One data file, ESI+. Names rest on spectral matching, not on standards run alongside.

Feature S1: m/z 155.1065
81.034 ... 4; 81.069 ... 3; 93.070 ... 3; 95.049 ... 5 [C6H7O+ loss of C3H8O]; 95.085 ... 5 [C7H11+ loss of C2H4O2]; 99.044 ... 3; 109.062 ... 3; 109.101 ... 100 [C8H13+ loss of CH2O2]; 110.105 ... 4; 119.085 ... 4; 137.096 ... 25 [C9H13O+ loss of H2O]; 155.107 ... 36 [C9H15O2+ (precursor)]
Annotation?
Ion C9H15O2+, likely [M+H]+ of C9H14O2; structure open. Elutes at 250 s.
Candidates for C9H14O2 [M+H]+, with the chance of each: 0.43 2-nonen-4-olide, CCCCCC1C=CC(=O)O1; 0.05 2-butan-2-yl-2,3-dihydropyran-6-one, CCC(C)C1CC=CC(=O)O1; 0.03 2-butyl-3-methyl-2H-furan-5-one, CCCCC1OC(=O)C=C1C; 0.49 something else

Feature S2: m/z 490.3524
121.064 ... 4 [C8H9O+]; 133.103 ... 3; 140.105 ... 3; 146.103 ... 4; 161.095 ... 3 [C11H13O+]; 161.133 ... 11 [C12H17+]; 165.088 ... 3; 178.123 ... 5 [C11H16NO+]; 213.159 ... 3; 253.192 ... 2; 255.211 ... 19 [C19H27+]; 256.214 ... 9; 271.204 ... 3 [C19H27O+]; 273.221 ... 20 [C19H29O+]; 274.219 ... 3; 340.657 ... 2; 359.002 ... 2; 383.289 ... 8; 384.301 ... 4; 401.313 ... 2; 412.321 ... 13 [C27H42NO2+ loss of C2H6O3]; 413.320 ... 4; 430.330 ... 51 [C27H44NO3+ loss of C2H4O2]; 431.337 ... 16 [C27H45NO3+•]; 432.345 ... 2 [C27H46NO3+ loss of C2H2O2]; 472.342 ... 12 [C29H46NO4+ loss of H2O]; 488.337 ... 3; 490.352 ... 100 [C29H48NO5+ (precursor)]
Identity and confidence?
Ion C29H48NO5+, likely [M+H]+ of C29H47NO5; structure open. Class: Steroids and steroid derivatives. Elutes at 260 s.
Candidates for C29H47NO5 [M+H]+, with the chance of each: 0.15 CC(=O)OC1CC(CO)CNC12OC1CC3C4CCC5CC(O)CCC5(C)C4CCC3(C)C1C2C (in silico); 0.03 CC(=O)OC1CCC2(C)C(CCC3C2CCC2(C)C3CC3OC4(NCC(CO)CC4O)C(C)C32)C1 (in silico); 0.82 something else

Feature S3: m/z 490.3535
83.073 ... 4; 123.076 ... 4; 135.085 ... 5; 147.114 ... 10; 159.117 ... 7 [C12H15+]; 173.131 ... 7; 185.090 ... 7; 211.151 ... 4; 255.211 ... 16 [C19H27+]; 261.108 ... 6; 273.219 ... 9 [C19H29O+]; 274.230 ... 7 [C19H30O+•]; 293.043 ... 5; 296.868 ... 4; 297.181 ... 4; 306.038 ... 4; 331.106 ... 4; 367.204 ... 4; 383.299 ... 12; 412.319 ... 11 [C27H42NO2+ loss of C2H6O3]; 413.325 ... 4; 430.332 ... 57 [C27H44NO3+ loss of C2H4O2]; 431.339 ... 7 [C27H45NO3+•]; 432.333 ... 4; 435.012 ... 5; 471.291 ... 4; 488.332 ... 4; 490.352 ... 100 [C29H48NO5+ (precursor)]
What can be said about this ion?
Composition C29H48NO5+; not identified further. Class: Steroids and steroid derivatives. Elutes at 262 s.

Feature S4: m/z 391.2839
115.039 ... 6 [C5H7O3+]; 133.100 ... 12 [C10H13+]; 147.115 ... 5; 149.134 ... 5; 159.117 ... 9 [C12H15+]; 160.119 ... 6; 185.128 ... 5; 197.132 ... 5 [C15H17+]; 209.150 ... 6; 214.168 ... 5; 215.175 ... 6; 217.165 ... 6; 221.153 ... 10 [C14H21O2+]; 227.186 ... 5; 228.145 ... 7; 245.157 ... 10; 261.181 ... 5; 319.239 ... 11; 337.253 ... 11 [C24H33O+ loss of 3 H2O]; 343.270 ... 7; 353.242 ... 11; 355.263 ... 100 [C24H35O2+ loss of 2 H2O]; 356.260 ... 17; 373.280 ... 21; 374.267 ... 10; 374.294 ... 5; 389.243 ... 5; 389.275 ... 5
What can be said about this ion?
Composition C24H39O4+; not identified further. Class: Steroids and steroid derivatives. Elutes at 266 s.
Candidates for C24H38O4 [M+H]+, with the chance of each: 0.21 3a,7k-chenodeoxy-cholic-acid, CC(CCC(=O)O)C1CCC2C3C(=O)CC4CC(O)CCC4(C)C3CCC12C; 0.03 3beta-Hydroxy-11-oxo-5beta-cholan-24-oic Acid, CC(CCC(=O)O)C1CCC2C3CCC4CC(O)CCC4(C)C3C(=O)CC12C; 0.76 something else

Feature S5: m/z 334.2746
80.049 ... 8 [C5H6N+]; 81.052 ... 2; 83.086 ... 1; 95.085 ... 1; 105.033 ... 4 [C7H5O+]; 121.030 ... 2; 149.060 ... 53 [C9H9O2+]; 150.061 ... 6; 154.080 ... 2; 164.082 ... 1; 165.053 ... 2; 166.030 ... 2; 166.061 ... 3; 174.994 ... 1; 195.017 ... 2; 201.938 ... 1; 204.792 ... 2; 207.993 ... 2; 235.192 ... 1; 271.055 ... 2; 271.143 ... 2; 278.015 ... 2; 283.156 ... 2; 290.927 ... 1; 295.062 ... 1; 304.108 ... 1; 317.141 ... 1; 334.274 ... 100 [C21H36NO2+ (precursor)]
What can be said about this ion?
Composition C21H36NO2+; not identified further. Elutes at 272 s.
Candidates for C21H35NO2 [M+H]+, with the chance of each: 0.14 N-dodecyl-4-ethoxybenzamide, CCCCCCCCCCCCNC(=O)c1ccc(OCC)cc1; 0.86 something else

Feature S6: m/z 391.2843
121.101 ... 4 [C9H13+]; 133.101 ... 6 [C10H13+]; 135.116 ... 3 [C10H15+]; 145.100 ... 5 [C11H13+]; 147.115 ... 8; 149.132 ... 4 [C11H17+]; 159.115 ... 4; 161.132 ... 9 [C12H17+]; 185.131 ... 5; 187.149 ... 4; 199.148 ... 5 [C15H19+]; 201.163 ... 4 [C15H21+]; 213.164 ... 4 [C16H21+]; 215.178 ... 9; 247.172 ... 4; 259.166 ... 3; 309.257 ... 18 [C23H33+ loss of CH6O4]; 310.261 ... 4; 327.269 ... 31 [C23H35O+ loss of CH2O2 + H2O]; 328.272 ... 8; 337.252 ... 16 [C24H33O+ loss of 3 H2O]; 338.254 ... 4; 355.263 ... 64 [C24H35O2+ loss of 2 H2O]; 356.264 ... 17; 373.273 ... 100 [C24H37O3+ loss of H2O]; 374.276 ... 22; 375.280 ... 4; 391.284 ... 32 [C24H39O4+ (precursor)]
Annotation?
Tentative: 12-Ketolithocholic acid (C24H38O4, [M+H]+), CC(CCC(=O)O)C1CCC2C3CCC4CC(O)CCC4(C)C3CC(=O)C12C, or a close isomer. Elutes at 285 s.

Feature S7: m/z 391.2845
119.085 ... 4; 121.101 ... 4; 133.101 ... 4; 135.117 ... 3; 145.101 ... 20 [C11H13+]; 147.118 ... 5; 149.132 ... 7 [C11H17+]; 159.116 ... 5; 161.132 ... 4 [C12H17+]; 171.117 ... 3; 185.134 ... 4; 199.148 ... 12 [C15H19+]; 201.163 ... 7 [C15H21+]; 213.164 ... 7 [C16H21+]; 215.179 ... 10 [C16H23+]; 227.180 ... 4 [C17H23+]; 245.155 ... 5 [C16H21O2+]; 309.258 ... 66 [C23H33+ loss of CH6O4]; 310.260 ... 12; 319.242 ... 5 [C24H31+ loss of H8O4]; 327.268 ... 4 [C23H35O+ loss of CH2O2 + H2O]; 337.253 ... 23 [C24H33O+ loss of 3 H2O]; 338.257 ... 4; 355.264 ... 91 [C24H35O2+ loss of 2 H2O]; 356.266 ... 22; 373.274 ... 100 [C24H37O3+ loss of H2O]; 374.278 ... 21; 391.284 ... 26 [C24H39O4+ (precursor)]
Best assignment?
Level 2: 12-Ketolithocholic acid | C24H38O4 | [M+H]+ | CC(CCC(=O)O)C1CCC2C3CCC4CC(O)CCC4(C)C3CC(=O)C12C. Elutes at 296 s.

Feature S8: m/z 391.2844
119.085 ... 3; 121.101 ... 3; 133.101 ... 4; 145.101 ... 22 [C11H13+]; 147.117 ... 5; 149.132 ... 8 [C11H17+]; 159.117 ... 6; 161.132 ... 4 [C12H17+]; 163.149 ... 3 [C12H19+]; 173.132 ... 3; 185.133 ... 4; 199.148 ... 9 [C15H19+]; 201.163 ... 8 [C15H21+]; 213.164 ... 6 [C16H21+]; 215.180 ... 10 [C16H23+]; 227.180 ... 4 [C17H23+]; 245.153 ... 6 [C16H21O2+]; 309.258 ... 66 [C23H33+ loss of CH6O4]; 310.261 ... 14; 319.242 ... 6 [C24H31+ loss of H8O4]; 327.270 ... 4 [C23H35O+ loss of CH2O2 + H2O]; 337.252 ... 22 [C24H33O+ loss of 3 H2O]; 338.256 ... 5; 355.263 ... 90 [C24H35O2+ loss of 2 H2O]; 356.266 ... 21; 373.274 ... 100 [C24H37O3+ loss of H2O]; 374.277 ... 22; 391.284 ... 25 [C24H39O4+ (precursor)]
Identity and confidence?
Level 2: 12-Ketolithocholic acid | C24H38O4 | [M+H]+ | CC(CCC(=O)O)C1CCC2C3CCC4CC(O)CCC4(C)C3CC(=O)C12C. Elutes at 297 s.

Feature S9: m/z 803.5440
309.258 ... 2; 355.263 ... 3; 373.274 ... 2; 391.284 ... 3; 392.288 ... 2; 401.254 ... 3; 410.260 ... 3; 413.267 ... 100; 414.270 ... 27; 415.273 ... 4; 431.277 ... 3; 605.398 ... 9 [C33H58NaO8+]; 605.899 ... 8; 606.404 ... 4; 803.544 ... 11 [C48H76NaO8+ (precursor)]
Which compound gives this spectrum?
Composition C48H76NaO8+; not identified further. Class: Steroids and steroid derivatives. Elutes at 297 s.

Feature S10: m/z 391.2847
119.084 ... 4; 121.101 ... 3; 133.101 ... 4; 145.101 ... 17 [C11H13+]; 147.117 ... 6; 149.133 ... 6 [C11H17+]; 159.117 ... 4; 161.132 ... 3 [C12H17+]; 185.132 ... 3; 199.149 ... 7 [C15H19+]; 201.163 ... 5 [C15H21+]; 213.163 ... 5 [C16H21+]; 215.178 ... 7 [C16H23+]; 227.144 ... 3; 227.180 ... 3 [C17H23+]; 245.154 ... 5 [C16H21O2+]; 309.258 ... 63 [C23H33+ loss of CH6O4]; 310.261 ... 13; 319.242 ... 4 [C24H31+ loss of H8O4]; 327.269 ... 4 [C23H35O+ loss of CH2O2 + H2O]; 337.253 ... 22 [C24H33O+ loss of 3 H2O]; 338.256 ... 5; 355.263 ... 90 [C24H35O2+ loss of 2 H2O]; 356.266 ... 19; 357.268 ... 3; 373.274 ... 100 [C24H37O3+ loss of H2O]; 374.277 ... 22; 391.284 ... 24 [C24H39O4+ (precursor)]
What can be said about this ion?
12-Ketolithocholic acid, C24H38O4, [M+H]+, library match (level 2). SMILES CC(CCC(=O)O)C1CCC2C3CCC4CC(O)CCC4(C)C3CC(=O)C12C. Elutes at 297 s.

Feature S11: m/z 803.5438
391.286 ... 2; 392.287 ... 2; 413.267 ... 100; 414.269 ... 27; 415.273 ... 3; 431.280 ... 3; 605.399 ... 6 [C33H58NaO8+]; 605.900 ... 6; 606.405 ... 3; 803.544 ... 13 [C48H76NaO8+ (precursor)]
Best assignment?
Composition C48H76NaO8+; not identified further. Class: Steroids and steroid derivatives. Elutes at 298 s.

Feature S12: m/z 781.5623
145.101 ... 6 [C11H13+]; 149.134 ... 4; 199.148 ... 5 [C15H19+]; 201.165 ... 3; 213.164 ... 2; 215.180 ... 4; 227.180 ... 2; 245.153 ... 5 [C16H21O2+]; 309.257 ... 36 [C23H33+]; 310.261 ... 9; 311.263 ... 2; 319.242 ... 3; 327.273 ... 4; 337.253 ... 12 [C24H33O+]; 338.253 ... 2; 355.264 ... 51 [C24H35O2+]; 356.268 ... 9; 373.274 ... 55 [C24H37O3+]; 374.277 ... 14; 375.277 ... 3; 391.284 ... 100 [C24H39O4+]; 392.286 ... 36; 393.291 ... 5; 721.312 ... 2
What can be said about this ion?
Composition C48H77O8+; not identified further. Class: Steroids and steroid derivatives. Elutes at 298 s.

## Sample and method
Organism: Homo sapiens
Acquired on: maXis
Run details: material: feces
Study: Danone fermentation study
